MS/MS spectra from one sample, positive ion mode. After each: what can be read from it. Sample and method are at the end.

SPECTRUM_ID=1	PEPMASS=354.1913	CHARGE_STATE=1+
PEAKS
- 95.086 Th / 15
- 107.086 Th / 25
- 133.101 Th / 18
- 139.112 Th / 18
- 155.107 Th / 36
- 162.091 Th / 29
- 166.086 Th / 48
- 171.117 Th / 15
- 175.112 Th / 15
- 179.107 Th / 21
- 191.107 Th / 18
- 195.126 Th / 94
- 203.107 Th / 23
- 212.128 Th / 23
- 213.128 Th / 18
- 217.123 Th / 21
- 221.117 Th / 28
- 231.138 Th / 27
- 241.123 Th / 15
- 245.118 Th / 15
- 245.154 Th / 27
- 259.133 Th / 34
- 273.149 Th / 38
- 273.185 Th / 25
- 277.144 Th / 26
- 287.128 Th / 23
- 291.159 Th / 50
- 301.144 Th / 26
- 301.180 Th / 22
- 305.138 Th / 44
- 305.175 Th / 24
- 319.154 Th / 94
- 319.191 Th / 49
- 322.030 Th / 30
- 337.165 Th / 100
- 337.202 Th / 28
The ion is C18H28NO6+. Confidence 1.00. tR 455 s.
Fragment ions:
- 337.165 C18H25O6+
- 319.154 C18H23O5+
- 305.138 C17H21O5+
- 301.144 C18H21O4+
- 291.159 C17H23O4+
- 287.128 C17H19O4+
- 277.144 C16H21O4+
- 273.149 C17H21O3+
- 259.133 C16H19O3+
- 245.154 C16H21O2+
- 245.118 C15H17O3+
- 241.123 C16H17O2+
- 231.138 C15H19O2+
- 221.117 C13H17O3+
- 217.123 C14H17O2+
- 213.128 C15H17O+
- 212.128 C11H18NO3+
- 203.107 C13H15O2+
- 195.126 C11H17NO2+•
- 191.107 C12H15O2+
- 179.107 C11H15O2+
- 175.112 C12H15O+
- 171.117 C13H15+
- 166.086 C9H12NO2+
- 162.091 C10H12NO+
- 155.107 C9H15O2+
- 139.112 C9H15O+
- 133.101 C10H13+
- 107.086 C8H11+
- 95.086 C7H11+

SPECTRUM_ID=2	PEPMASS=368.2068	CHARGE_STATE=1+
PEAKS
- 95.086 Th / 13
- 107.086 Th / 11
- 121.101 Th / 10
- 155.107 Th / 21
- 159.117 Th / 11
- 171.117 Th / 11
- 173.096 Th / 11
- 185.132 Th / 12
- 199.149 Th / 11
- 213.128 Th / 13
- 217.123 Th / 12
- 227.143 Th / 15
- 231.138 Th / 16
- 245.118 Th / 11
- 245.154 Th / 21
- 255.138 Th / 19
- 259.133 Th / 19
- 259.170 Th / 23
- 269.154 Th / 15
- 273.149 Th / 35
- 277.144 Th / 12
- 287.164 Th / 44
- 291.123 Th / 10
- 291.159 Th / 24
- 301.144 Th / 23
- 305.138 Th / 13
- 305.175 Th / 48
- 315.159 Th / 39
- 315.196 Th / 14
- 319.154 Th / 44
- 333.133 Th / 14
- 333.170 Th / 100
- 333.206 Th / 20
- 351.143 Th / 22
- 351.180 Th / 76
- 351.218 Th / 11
Ion C19H30NO6+, likely [M+NH4]+ of C19H26O6; structure open. Confidence 0.99. tR 456 s.
Fragment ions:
- 351.180 C19H27O6+
- 333.170 C19H25O5+
- 319.154 C18H23O5+
- 315.159 C19H23O4+
- 305.175 C18H25O4+
- 305.138 C17H21O5+
- 301.144 C18H21O4+
- 291.159 C17H23O4+
- 291.123 C16H19O5+
- 287.164 C18H23O3+
- 277.144 C16H21O4+
- 273.149 C17H21O3+
- 269.154 C18H21O2+
- 259.170 C17H23O2+
- 259.133 C16H19O3+
- 255.138 C17H19O2+
- 245.154 C16H21O2+
- 231.138 C15H19O2+
- 227.143 C16H19O+
- 217.123 C14H17O2+
- 199.149 C15H19+
- 185.132 C14H17+
- 173.096 C12H13O+
- 171.117 C13H15+
- 159.117 C12H15+
- 155.107 C9H15O2+
- 121.101 C9H13+
- 107.086 C8H11+
- 95.086 C7H11+

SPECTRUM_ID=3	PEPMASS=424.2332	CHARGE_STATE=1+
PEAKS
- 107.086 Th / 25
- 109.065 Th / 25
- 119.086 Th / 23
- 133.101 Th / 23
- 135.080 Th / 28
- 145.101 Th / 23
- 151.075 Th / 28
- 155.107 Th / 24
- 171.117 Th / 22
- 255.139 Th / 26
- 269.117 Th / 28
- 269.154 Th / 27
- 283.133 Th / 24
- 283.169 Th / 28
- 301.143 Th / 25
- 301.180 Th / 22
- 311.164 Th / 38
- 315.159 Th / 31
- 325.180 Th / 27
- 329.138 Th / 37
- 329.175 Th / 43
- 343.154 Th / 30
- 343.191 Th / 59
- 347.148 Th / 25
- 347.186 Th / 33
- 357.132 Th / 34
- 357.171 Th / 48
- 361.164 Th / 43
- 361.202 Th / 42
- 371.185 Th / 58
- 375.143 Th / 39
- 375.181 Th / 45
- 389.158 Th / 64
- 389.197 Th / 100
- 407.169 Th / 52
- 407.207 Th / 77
Ion C22H34NO7+, likely [M+NH4]+ of C22H30O7; structure open. Confidence 0.97. tR 457 s.
Fragment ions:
- 407.207 C22H31O7+
- 389.197 C22H29O6+
- 375.181 C21H27O6+
- 371.185 C22H27O5+
- 361.202 C21H29O5+
- 361.164 C20H25O6+
- 357.171 C21H25O5+
- 347.186 C20H27O5+
- 347.148 C19H23O6+
- 343.191 C21H27O4+
- 343.154 C20H23O5+
- 329.175 C20H25O4+
- 329.138 C19H21O5+
- 325.180 C21H25O3+
- 315.159 C19H23O4+
- 311.164 C20H23O3+
- 301.180 C19H25O3+
- 283.169 C19H23O2+
- 171.117 C13H15+
- 155.107 C9H15O2+
- 151.075 C9H11O2+
- 145.101 C11H13+
- 135.080 C9H11O+
- 133.101 C10H13+
- 119.086 C9H11+
- 109.065 C7H9O+
- 107.086 C8H11+

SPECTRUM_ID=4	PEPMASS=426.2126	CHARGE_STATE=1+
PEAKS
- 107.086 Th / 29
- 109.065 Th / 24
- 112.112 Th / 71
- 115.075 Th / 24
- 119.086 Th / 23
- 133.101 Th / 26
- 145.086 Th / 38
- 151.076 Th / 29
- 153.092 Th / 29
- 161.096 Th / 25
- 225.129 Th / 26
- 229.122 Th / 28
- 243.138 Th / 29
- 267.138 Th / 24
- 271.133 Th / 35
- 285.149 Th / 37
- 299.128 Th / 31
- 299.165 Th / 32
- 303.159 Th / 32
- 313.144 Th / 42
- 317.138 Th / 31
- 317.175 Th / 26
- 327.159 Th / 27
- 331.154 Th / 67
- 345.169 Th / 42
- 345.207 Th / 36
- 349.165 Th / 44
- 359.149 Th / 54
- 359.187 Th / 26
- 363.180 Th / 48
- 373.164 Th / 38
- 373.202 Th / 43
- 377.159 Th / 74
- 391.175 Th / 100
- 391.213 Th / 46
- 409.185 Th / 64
The ion is C21H32NO8+. Confidence 1.00. tR 456 s.
Fragment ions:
- 409.185 C21H29O8+
- 391.175 C21H27O7+
- 377.159 C20H25O7+
- 373.164 C21H25O6+
- 363.180 C20H27O6+
- 359.149 C20H23O6+
- 349.165 C19H25O6+
- 345.169 C20H25O5+
- 331.154 C19H23O5+
- 327.159 C20H23O4+
- 317.175 C19H25O4+
- 317.138 C18H21O5+
- 313.144 C19H21O4+
- 303.159 C18H23O4+
- 299.165 C19H23O3+
- 299.128 C18H19O4+
- 285.149 C18H21O3+
- 267.138 C18H19O2+
- 243.138 C16H19O2+
- 229.122 C15H17O2+
- 161.096 C11H13O+
- 153.092 C9H13O2+
- 151.076 C9H11O2+
- 145.086 C7H13O3+
- 133.101 C10H13+
- 119.086 C9H11+
- 115.075 C6H11O2+
- 109.065 C7H9O+
- 107.086 C8H11+

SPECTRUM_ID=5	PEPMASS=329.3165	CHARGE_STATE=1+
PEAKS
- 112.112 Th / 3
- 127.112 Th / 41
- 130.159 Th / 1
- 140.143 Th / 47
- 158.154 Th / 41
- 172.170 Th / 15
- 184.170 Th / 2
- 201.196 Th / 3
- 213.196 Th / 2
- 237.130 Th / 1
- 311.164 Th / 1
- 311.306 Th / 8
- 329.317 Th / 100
Ion C19H41N2O2+, likely [M+H]+ of C19H40N2O2; structure open. Class: Carboxylic acids and derivatives. Confidence 0.78. tR 457 s.
Fragment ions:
- 329.317 C19H41N2O2+ (precursor)
- 311.306 C19H39N2O+
- 213.196 C12H25N2O+
- 201.196 C11H25N2O+
- 184.170 C11H22NO+
- 172.170 C10H22NO+
- 158.154 C9H20NO+
- 140.143 C9H18N+
- 127.112 C8H15O+
- 112.112 C7H14N+

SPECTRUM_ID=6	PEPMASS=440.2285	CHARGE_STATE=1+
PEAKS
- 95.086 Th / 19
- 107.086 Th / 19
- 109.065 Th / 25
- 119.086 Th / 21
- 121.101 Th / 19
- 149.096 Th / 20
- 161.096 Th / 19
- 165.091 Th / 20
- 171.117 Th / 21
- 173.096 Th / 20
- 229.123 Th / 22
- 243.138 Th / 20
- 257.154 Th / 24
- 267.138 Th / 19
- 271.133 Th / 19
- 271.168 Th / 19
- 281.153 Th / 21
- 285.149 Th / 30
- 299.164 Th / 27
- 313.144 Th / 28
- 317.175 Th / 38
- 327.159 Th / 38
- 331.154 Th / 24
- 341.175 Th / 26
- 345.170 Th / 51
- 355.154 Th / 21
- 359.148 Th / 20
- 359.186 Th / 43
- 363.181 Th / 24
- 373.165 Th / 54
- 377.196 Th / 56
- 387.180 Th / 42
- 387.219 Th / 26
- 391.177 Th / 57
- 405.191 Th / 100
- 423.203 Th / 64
Ion C22H34NO8+, likely [M+NH4]+ of C22H30O8; structure open. Confidence 0.98. tR 453 s.
Fragment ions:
- 405.191 C22H29O7+
- 387.180 C22H27O6+
- 377.196 C21H29O6+
- 373.165 C21H25O6+
- 363.181 C20H27O6+
- 359.186 C21H27O5+
- 359.148 C20H23O6+
- 355.154 C21H23O5+
- 345.170 C20H25O5+
- 341.175 C21H25O4+
- 331.154 C19H23O5+
- 327.159 C20H23O4+
- 317.175 C19H25O4+
- 313.144 C19H21O4+
- 299.164 C19H23O3+
- 281.153 C19H21O2+
- 257.154 C17H21O2+
- 243.138 C16H19O2+
- 229.123 C15H17O2+
- 173.096 C12H13O+
- 171.117 C13H15+
- 165.091 C10H13O2+
- 161.096 C11H13O+
- 149.096 C10H13O+
- 121.101 C9H13+
- 119.086 C9H11+
- 109.065 C7H9O+
- 107.086 C8H11+
- 95.086 C7H11+

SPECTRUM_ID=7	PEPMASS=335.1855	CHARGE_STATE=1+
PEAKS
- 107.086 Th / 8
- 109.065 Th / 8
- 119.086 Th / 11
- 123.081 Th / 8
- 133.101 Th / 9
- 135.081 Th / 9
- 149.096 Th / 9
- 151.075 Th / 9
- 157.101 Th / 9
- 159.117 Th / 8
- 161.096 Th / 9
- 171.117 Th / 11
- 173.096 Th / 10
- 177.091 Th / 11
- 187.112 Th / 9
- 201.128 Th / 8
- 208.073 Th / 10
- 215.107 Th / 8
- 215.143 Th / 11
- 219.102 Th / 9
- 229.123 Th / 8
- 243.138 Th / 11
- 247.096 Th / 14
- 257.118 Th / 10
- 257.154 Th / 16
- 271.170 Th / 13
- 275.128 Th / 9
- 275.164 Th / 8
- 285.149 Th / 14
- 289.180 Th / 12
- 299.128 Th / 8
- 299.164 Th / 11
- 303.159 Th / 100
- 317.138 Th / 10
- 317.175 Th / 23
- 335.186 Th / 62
The ion is C19H27O5+. Confidence 1.00. tR 453 s.
Fragment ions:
- 335.186 C19H27O5+ (precursor)
- 317.175 C19H25O4+
- 303.159 C18H23O4+
- 299.164 C19H23O3+
- 289.180 C18H25O3+
- 285.149 C18H21O3+
- 275.164 C17H23O3+
- 275.128 C16H19O4+
- 271.170 C18H23O2+
- 257.154 C17H21O2+
- 257.118 C16H17O3+
- 247.096 C14H15O4+
- 243.138 C16H19O2+
- 229.123 C15H17O2+
- 219.102 C13H15O3+
- 215.143 C15H19O+
- 215.107 C14H15O2+
- 208.073 C11H12O4+•
- 201.128 C14H17O+
- 187.112 C13H15O+
- 177.091 C11H13O2+
- 173.096 C12H13O+
- 171.117 C13H15+
- 161.096 C11H13O+
- 159.117 C12H15+
- 157.101 C12H13+
- 151.075 C9H11O2+
- 149.096 C10H13O+
- 135.081 C9H11O+
- 133.101 C10H13+
- 123.081 C8H11O+
- 119.086 C9H11+
- 109.065 C7H9O+
- 107.086 C8H11+

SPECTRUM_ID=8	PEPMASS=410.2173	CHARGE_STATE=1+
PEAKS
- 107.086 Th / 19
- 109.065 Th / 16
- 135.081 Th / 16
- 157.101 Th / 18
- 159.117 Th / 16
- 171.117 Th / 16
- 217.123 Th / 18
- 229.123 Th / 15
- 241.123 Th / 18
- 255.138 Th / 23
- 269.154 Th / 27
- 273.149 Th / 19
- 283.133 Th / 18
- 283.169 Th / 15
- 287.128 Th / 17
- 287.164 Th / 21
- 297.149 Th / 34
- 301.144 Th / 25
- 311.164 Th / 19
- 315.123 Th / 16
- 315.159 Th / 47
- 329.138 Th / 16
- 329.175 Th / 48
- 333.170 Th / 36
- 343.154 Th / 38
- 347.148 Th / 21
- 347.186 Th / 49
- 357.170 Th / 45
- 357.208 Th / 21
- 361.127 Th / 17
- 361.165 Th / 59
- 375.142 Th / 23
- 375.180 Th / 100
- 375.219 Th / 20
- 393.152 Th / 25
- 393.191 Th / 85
Ion C21H32NO7+, likely [M+NH4]+ of C21H28O7; structure open. Confidence 0.97. tR 454 s.
Fragment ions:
- 393.191 C21H29O7+
- 375.180 C21H27O6+
- 361.165 C20H25O6+
- 357.170 C21H25O5+
- 347.186 C20H27O5+
- 347.148 C19H23O6+
- 343.154 C20H23O5+
- 333.170 C19H25O5+
- 329.175 C20H25O4+
- 329.138 C19H21O5+
- 315.159 C19H23O4+
- 315.123 C18H19O5+
- 311.164 C20H23O3+
- 301.144 C18H21O4+
- 297.149 C19H21O3+
- 287.164 C18H23O3+
- 283.169 C19H23O2+
- 283.133 C18H19O3+
- 273.149 C17H21O3+
- 269.154 C18H21O2+
- 229.123 C15H17O2+
- 217.123 C14H17O2+
- 171.117 C13H15+
- 159.117 C12H15+
- 157.101 C12H13+
- 135.081 C9H11O+
- 109.065 C7H9O+
- 107.086 C8H11+

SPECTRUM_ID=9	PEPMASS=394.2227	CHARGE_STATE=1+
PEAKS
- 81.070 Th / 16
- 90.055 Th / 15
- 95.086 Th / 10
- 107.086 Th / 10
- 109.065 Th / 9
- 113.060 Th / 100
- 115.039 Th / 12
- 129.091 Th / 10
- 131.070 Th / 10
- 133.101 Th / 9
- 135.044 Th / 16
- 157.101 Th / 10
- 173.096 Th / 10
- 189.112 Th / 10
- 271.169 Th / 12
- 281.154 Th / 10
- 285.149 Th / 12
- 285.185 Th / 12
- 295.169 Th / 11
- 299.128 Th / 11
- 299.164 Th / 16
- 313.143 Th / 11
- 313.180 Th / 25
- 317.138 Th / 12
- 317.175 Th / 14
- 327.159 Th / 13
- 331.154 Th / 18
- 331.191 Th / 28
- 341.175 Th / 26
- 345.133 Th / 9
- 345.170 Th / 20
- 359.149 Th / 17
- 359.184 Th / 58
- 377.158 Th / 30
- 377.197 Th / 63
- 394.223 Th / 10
Ion C21H32NO6+, likely [M+NH4]+ of C21H28O6; structure open. Confidence 0.95. tR 457 s.
Fragment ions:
- 394.223 C21H32NO6+ (precursor)
- 377.197 C21H29O6+
- 345.170 C20H25O5+
- 341.175 C21H25O4+
- 331.191 C20H27O4+
- 331.154 C19H23O5+
- 327.159 C20H23O4+
- 317.175 C19H25O4+
- 317.138 C18H21O5+
- 313.180 C20H25O3+
- 313.143 C19H21O4+
- 299.164 C19H23O3+
- 299.128 C18H19O4+
- 295.169 C20H23O2+
- 285.185 C19H25O2+
- 285.149 C18H21O3+
- 281.154 C19H21O2+
- 271.169 C18H23O2+
- 189.112 C9H17O4+
- 173.096 C12H13O+
- 157.101 C12H13+
- 135.044 C8H7O2+
- 133.101 C10H13+
- 131.070 C6H11O3+
- 129.091 C7H13O2+
- 115.039 C5H7O3+
- 113.060 C6H9O2+
- 109.065 C7H9O+
- 107.086 C8H11+
- 95.086 C7H11+
- 81.070 C6H9+

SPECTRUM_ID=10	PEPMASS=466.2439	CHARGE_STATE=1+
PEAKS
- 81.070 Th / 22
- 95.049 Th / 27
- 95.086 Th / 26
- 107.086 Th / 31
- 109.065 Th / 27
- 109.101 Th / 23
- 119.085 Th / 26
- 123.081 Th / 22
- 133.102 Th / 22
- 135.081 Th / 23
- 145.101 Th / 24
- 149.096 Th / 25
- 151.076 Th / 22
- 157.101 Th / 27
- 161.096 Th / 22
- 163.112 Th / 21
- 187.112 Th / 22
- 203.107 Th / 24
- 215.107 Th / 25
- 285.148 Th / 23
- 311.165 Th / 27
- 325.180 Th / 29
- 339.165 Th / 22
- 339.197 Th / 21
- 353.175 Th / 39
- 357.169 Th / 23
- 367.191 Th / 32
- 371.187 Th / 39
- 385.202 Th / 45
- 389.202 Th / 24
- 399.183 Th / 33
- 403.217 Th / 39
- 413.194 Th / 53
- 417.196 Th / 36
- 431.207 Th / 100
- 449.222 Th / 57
Ion C24H36NO8+, likely [M+NH4]+ of C24H32O8; structure open. Confidence 0.94. tR 456 s.
Fragment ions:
- 431.207 C24H31O7+
- 385.202 C23H29O5+
- 367.191 C23H27O4+
- 357.169 C21H25O5+
- 353.175 C22H25O4+
- 339.197 C22H27O3+
- 325.180 C21H25O3+
- 285.148 C18H21O3+
- 215.107 C14H15O2+
- 203.107 C13H15O2+
- 187.112 C13H15O+
- 163.112 C11H15O+
- 161.096 C11H13O+
- 157.101 C12H13+
- 151.076 C9H11O2+
- 149.096 C10H13O+
- 145.101 C11H13+
- 135.081 C9H11O+
- 133.102 C10H13+
- 123.081 C8H11O+
- 119.085 C9H11+
- 109.101 C8H13+
- 109.065 C7H9O+
- 107.086 C8H11+
- 95.086 C7H11+
- 95.049 C6H7O+
- 81.070 C6H9+

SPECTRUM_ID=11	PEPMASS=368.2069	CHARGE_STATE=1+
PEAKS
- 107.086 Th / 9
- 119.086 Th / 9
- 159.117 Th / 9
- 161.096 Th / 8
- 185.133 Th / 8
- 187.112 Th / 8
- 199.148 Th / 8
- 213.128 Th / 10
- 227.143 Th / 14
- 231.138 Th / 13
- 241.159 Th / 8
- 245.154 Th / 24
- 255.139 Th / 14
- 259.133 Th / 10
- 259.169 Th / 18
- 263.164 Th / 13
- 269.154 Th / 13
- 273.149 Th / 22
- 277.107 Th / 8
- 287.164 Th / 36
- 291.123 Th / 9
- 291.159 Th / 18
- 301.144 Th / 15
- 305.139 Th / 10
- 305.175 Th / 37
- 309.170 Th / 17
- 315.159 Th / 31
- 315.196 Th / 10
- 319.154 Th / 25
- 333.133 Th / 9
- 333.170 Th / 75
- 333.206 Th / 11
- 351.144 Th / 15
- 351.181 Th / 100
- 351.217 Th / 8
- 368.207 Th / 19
Ion C19H30NO6+, likely [M+NH4]+ of C19H26O6; structure open. Confidence 0.96. tR 450 s.
Fragment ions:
- 368.207 C19H30NO6+ (precursor)
- 351.181 C19H27O6+
- 333.170 C19H25O5+
- 319.154 C18H23O5+
- 315.159 C19H23O4+
- 309.170 C17H25O5+
- 305.175 C18H25O4+
- 305.139 C17H21O5+
- 301.144 C18H21O4+
- 291.159 C17H23O4+
- 291.123 C16H19O5+
- 287.164 C18H23O3+
- 273.149 C17H21O3+
- 269.154 C18H21O2+
- 263.164 C16H23O3+
- 259.169 C17H23O2+
- 259.133 C16H19O3+
- 255.139 C17H19O2+
- 245.154 C16H21O2+
- 241.159 C17H21O+
- 231.138 C15H19O2+
- 227.143 C16H19O+
- 199.148 C15H19+
- 187.112 C13H15O+
- 185.133 C14H17+
- 161.096 C11H13O+
- 159.117 C12H15+
- 119.086 C9H11+
- 107.086 C8H11+

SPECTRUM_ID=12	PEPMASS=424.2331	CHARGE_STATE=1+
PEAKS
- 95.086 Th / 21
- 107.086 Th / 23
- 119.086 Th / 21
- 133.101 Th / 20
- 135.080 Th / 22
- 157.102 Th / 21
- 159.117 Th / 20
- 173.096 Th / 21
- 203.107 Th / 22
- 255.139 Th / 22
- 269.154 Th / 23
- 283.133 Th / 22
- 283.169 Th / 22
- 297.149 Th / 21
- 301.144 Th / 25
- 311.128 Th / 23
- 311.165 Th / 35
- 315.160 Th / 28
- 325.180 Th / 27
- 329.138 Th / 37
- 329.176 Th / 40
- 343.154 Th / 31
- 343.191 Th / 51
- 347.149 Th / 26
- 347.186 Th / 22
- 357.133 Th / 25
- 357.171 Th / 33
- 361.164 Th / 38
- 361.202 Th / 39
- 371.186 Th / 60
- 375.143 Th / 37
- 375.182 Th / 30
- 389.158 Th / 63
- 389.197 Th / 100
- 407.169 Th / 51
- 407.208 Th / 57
Ion C22H34NO7+, likely [M+NH4]+ of C22H30O7; structure open. Confidence 0.98. tR 449 s.
Fragment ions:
- 407.208 C22H31O7+
- 389.197 C22H29O6+
- 371.186 C22H27O5+
- 361.202 C21H29O5+
- 361.164 C20H25O6+
- 357.171 C21H25O5+
- 347.186 C20H27O5+
- 347.149 C19H23O6+
- 343.191 C21H27O4+
- 343.154 C20H23O5+
- 329.176 C20H25O4+
- 329.138 C19H21O5+
- 325.180 C21H25O3+
- 315.160 C19H23O4+
- 311.165 C20H23O3+
- 311.128 C19H19O4+
- 297.149 C19H21O3+
- 283.169 C19H23O2+
- 203.107 C13H15O2+
- 173.096 C12H13O+
- 159.117 C12H15+
- 157.102 C12H13+
- 135.080 C9H11O+
- 133.101 C10H13+
- 119.086 C9H11+
- 107.086 C8H11+
- 95.086 C7H11+

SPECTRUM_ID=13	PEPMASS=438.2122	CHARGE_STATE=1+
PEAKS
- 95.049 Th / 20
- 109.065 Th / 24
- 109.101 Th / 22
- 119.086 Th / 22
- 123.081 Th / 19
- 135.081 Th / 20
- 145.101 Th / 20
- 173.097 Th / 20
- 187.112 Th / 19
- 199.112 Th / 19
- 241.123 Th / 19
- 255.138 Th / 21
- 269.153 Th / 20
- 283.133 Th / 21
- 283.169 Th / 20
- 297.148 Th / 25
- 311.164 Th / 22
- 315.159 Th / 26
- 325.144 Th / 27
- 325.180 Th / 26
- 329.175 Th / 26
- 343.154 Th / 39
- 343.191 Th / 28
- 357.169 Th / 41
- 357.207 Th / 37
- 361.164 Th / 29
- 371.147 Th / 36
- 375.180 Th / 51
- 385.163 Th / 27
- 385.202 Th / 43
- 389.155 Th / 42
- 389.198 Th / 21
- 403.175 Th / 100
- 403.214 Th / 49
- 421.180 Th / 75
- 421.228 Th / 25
Ion C22H32NO8+, likely [M+NH4]+ of C22H28O8; structure open. Confidence 0.94. tR 454 s.
Fragment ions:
- 403.175 C22H27O7+
- 375.180 C21H27O6+
- 361.164 C20H25O6+
- 357.169 C21H25O5+
- 343.191 C21H27O4+
- 343.154 C20H23O5+
- 329.175 C20H25O4+
- 325.180 C21H25O3+
- 325.144 C20H21O4+
- 315.159 C19H23O4+
- 311.164 C20H23O3+
- 297.148 C19H21O3+
- 283.169 C19H23O2+
- 269.153 C18H21O2+
- 255.138 C17H19O2+
- 241.123 C16H17O2+
- 199.112 C14H15O+
- 187.112 C13H15O+
- 173.097 C12H13O+
- 145.101 C11H13+
- 135.081 C9H11O+
- 123.081 C8H11O+
- 119.086 C9H11+
- 109.101 C8H13+
- 109.065 C7H9O+
- 95.049 C6H7O+

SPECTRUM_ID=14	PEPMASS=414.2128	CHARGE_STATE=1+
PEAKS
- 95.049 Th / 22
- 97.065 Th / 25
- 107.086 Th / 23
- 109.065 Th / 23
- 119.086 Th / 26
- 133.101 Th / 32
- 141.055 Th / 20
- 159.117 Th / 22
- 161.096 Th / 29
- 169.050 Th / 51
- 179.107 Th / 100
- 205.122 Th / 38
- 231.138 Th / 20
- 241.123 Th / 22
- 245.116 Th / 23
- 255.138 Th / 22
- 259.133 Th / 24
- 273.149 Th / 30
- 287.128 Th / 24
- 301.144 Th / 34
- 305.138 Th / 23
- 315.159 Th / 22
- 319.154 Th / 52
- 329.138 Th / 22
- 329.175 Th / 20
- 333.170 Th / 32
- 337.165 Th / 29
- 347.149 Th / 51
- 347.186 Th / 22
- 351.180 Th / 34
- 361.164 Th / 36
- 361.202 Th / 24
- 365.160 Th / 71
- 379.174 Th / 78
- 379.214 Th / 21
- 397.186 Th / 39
Ion C20H32NO8+, likely [M+NH4]+ of C20H28O8; structure open. Confidence 0.93. tR 457 s.
Fragment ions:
- 397.186 C20H29O8+
- 379.174 C20H27O7+
- 365.160 C19H25O7+
- 361.164 C20H25O6+
- 351.180 C19H27O6+
- 347.149 C19H23O6+
- 337.165 C18H25O6+
- 333.170 C19H25O5+
- 329.138 C19H21O5+
- 319.154 C18H23O5+
- 315.159 C19H23O4+
- 305.138 C17H21O5+
- 301.144 C18H21O4+
- 287.128 C17H19O4+
- 273.149 C17H21O3+
- 255.138 C17H19O2+
- 231.138 C15H19O2+
- 205.122 C13H17O2+
- 179.107 C11H15O2+
- 169.050 C8H9O4+
- 161.096 C11H13O+
- 159.117 C12H15+
- 141.055 C7H9O3+
- 133.101 C10H13+
- 119.086 C9H11+
- 109.065 C7H9O+
- 107.086 C8H11+
- 97.065 C6H9O+
- 95.049 C6H7O+

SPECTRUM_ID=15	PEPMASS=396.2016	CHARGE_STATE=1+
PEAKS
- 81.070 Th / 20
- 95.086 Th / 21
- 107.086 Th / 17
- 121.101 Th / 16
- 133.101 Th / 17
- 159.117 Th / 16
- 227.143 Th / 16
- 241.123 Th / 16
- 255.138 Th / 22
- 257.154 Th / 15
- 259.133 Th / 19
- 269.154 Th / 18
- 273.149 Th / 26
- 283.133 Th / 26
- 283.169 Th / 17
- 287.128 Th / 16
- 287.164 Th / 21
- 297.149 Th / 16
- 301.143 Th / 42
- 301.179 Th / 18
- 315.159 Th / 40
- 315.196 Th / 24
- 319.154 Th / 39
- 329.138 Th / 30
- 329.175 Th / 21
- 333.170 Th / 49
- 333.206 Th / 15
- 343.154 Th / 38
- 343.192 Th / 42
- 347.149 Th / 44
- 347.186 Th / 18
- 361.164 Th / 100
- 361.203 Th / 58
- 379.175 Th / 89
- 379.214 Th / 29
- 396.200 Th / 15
Ion C20H30NO7+, likely [M+NH4]+ of C20H26O7; structure open. Confidence 0.97. tR 455 s.
Fragment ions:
- 396.200 C20H30NO7+ (precursor)
- 379.175 C20H27O7+
- 361.164 C20H25O6+
- 347.149 C19H23O6+
- 343.154 C20H23O5+
- 333.170 C19H25O5+
- 329.138 C19H21O5+
- 319.154 C18H23O5+
- 315.159 C19H23O4+
- 301.179 C19H25O3+
- 301.143 C18H21O4+
- 297.149 C19H21O3+
- 287.164 C18H23O3+
- 287.128 C17H19O4+
- 283.169 C19H23O2+
- 283.133 C18H19O3+
- 273.149 C17H21O3+
- 269.154 C18H21O2+
- 259.133 C16H19O3+
- 257.154 C17H21O2+
- 255.138 C17H19O2+
- 227.143 C16H19O+
- 159.117 C12H15+
- 133.101 C10H13+
- 121.101 C9H13+
- 107.086 C8H11+
- 95.086 C7H11+
- 81.070 C6H9+

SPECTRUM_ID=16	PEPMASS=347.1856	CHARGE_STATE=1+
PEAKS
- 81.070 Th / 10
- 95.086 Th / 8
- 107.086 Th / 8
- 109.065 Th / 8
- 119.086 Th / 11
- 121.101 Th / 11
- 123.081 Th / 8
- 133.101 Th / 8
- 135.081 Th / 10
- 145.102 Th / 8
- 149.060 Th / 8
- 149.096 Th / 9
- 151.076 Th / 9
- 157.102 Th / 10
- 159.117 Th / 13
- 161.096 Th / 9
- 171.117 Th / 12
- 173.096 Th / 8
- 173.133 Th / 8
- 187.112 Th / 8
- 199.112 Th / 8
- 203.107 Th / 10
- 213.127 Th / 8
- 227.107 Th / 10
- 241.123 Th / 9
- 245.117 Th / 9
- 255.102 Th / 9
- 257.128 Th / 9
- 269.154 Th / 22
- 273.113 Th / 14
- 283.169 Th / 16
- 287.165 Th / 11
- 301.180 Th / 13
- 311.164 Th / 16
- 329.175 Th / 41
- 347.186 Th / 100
The ion is C20H27O5+. Confidence 1.00. tR 450 s.
Fragment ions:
- 347.186 C20H27O5+ (precursor)
- 329.175 C20H25O4+
- 311.164 C20H23O3+
- 301.180 C19H25O3+
- 287.165 C18H23O3+
- 283.169 C19H23O2+
- 273.113 C16H17O4+
- 269.154 C18H21O2+
- 245.117 C15H17O3+
- 241.123 C16H17O2+
- 227.107 C15H15O2+
- 213.127 C15H17O+
- 203.107 C13H15O2+
- 199.112 C14H15O+
- 187.112 C13H15O+
- 173.133 C13H17+
- 173.096 C12H13O+
- 171.117 C13H15+
- 161.096 C11H13O+
- 159.117 C12H15+
- 157.102 C12H13+
- 151.076 C9H11O2+
- 149.096 C10H13O+
- 149.060 C9H9O2+
- 145.102 C11H13+
- 135.081 C9H11O+
- 133.101 C10H13+
- 123.081 C8H11O+
- 121.101 C9H13+
- 119.086 C9H11+
- 109.065 C7H9O+
- 107.086 C8H11+
- 95.086 C7H11+
- 81.070 C6H9+

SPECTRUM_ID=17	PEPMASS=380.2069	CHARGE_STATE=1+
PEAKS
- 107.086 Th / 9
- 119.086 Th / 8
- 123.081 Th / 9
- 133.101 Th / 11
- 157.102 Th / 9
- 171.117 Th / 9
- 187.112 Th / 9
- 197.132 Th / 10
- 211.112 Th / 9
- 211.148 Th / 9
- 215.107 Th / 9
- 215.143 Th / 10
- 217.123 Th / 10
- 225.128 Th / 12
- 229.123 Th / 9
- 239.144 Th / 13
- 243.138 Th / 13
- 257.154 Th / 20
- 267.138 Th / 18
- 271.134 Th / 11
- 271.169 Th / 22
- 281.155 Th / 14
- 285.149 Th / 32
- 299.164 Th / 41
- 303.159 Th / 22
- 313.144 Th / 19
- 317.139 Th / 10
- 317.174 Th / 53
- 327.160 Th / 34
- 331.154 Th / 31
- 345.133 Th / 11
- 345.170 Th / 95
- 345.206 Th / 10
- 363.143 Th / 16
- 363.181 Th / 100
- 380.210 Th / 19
Ion C20H30NO6+, likely [M+NH4]+ of C20H26O6; structure open. Confidence 0.98. tR 452 s.
Fragment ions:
- 380.210 C20H30NO6+ (precursor)
- 363.181 C20H27O6+
- 345.170 C20H25O5+
- 331.154 C19H23O5+
- 327.160 C20H23O4+
- 317.174 C19H25O4+
- 317.139 C18H21O5+
- 313.144 C19H21O4+
- 303.159 C18H23O4+
- 299.164 C19H23O3+
- 285.149 C18H21O3+
- 271.169 C18H23O2+
- 271.134 C17H19O3+
- 267.138 C18H19O2+
- 257.154 C17H21O2+
- 243.138 C16H19O2+
- 239.144 C17H19O+
- 229.123 C15H17O2+
- 217.123 C14H17O2+
- 215.143 C15H19O+
- 215.107 C14H15O2+
- 211.148 C16H19+
- 197.132 C15H17+
- 187.112 C13H15O+
- 171.117 C13H15+
- 157.102 C12H13+
- 133.101 C10H13+
- 123.081 C8H11O+
- 119.086 C9H11+
- 107.086 C8H11+

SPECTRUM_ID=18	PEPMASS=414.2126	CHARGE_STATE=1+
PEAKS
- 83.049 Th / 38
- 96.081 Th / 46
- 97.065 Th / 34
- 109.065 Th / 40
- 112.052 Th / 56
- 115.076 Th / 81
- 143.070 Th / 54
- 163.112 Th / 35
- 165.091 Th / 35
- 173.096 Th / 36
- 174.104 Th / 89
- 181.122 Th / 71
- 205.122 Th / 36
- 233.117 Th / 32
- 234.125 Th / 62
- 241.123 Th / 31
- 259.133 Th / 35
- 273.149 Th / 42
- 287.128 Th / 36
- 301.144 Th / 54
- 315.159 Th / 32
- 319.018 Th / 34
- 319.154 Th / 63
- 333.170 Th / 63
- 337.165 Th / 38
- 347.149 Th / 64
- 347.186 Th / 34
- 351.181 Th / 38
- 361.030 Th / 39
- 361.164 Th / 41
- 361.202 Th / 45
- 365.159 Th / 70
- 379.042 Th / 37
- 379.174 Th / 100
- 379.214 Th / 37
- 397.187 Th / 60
The ion is C20H32NO8+. Confidence 0.99. tR 450 s.
Fragment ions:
- 397.187 C20H29O8+
- 379.174 C20H27O7+
- 365.159 C19H25O7+
- 361.164 C20H25O6+
- 351.181 C19H27O6+
- 347.149 C19H23O6+
- 337.165 C18H25O6+
- 333.170 C19H25O5+
- 319.154 C18H23O5+
- 315.159 C19H23O4+
- 301.144 C18H21O4+
- 287.128 C17H19O4+
- 273.149 C17H21O3+
- 234.125 C14H18O3+•
- 233.117 C14H17O3+
- 205.122 C13H17O2+
- 181.122 C11H17O2+
- 174.104 C12H14O+•
- 173.096 C12H13O+
- 165.091 C10H13O2+
- 163.112 C11H15O+
- 143.070 C7H11O3+
- 115.076 C6H11O2+
- 109.065 C7H9O+
- 97.065 C6H9O+
- 83.049 C5H7O+

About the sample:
Source given for the study: Ocean Environmental Samples
Mass spectrometer: Q Exactive
Method: Q Exactive LC-MS
Dataset: 220420 PlumesBlooms EnvMetabOrbi
MassIVE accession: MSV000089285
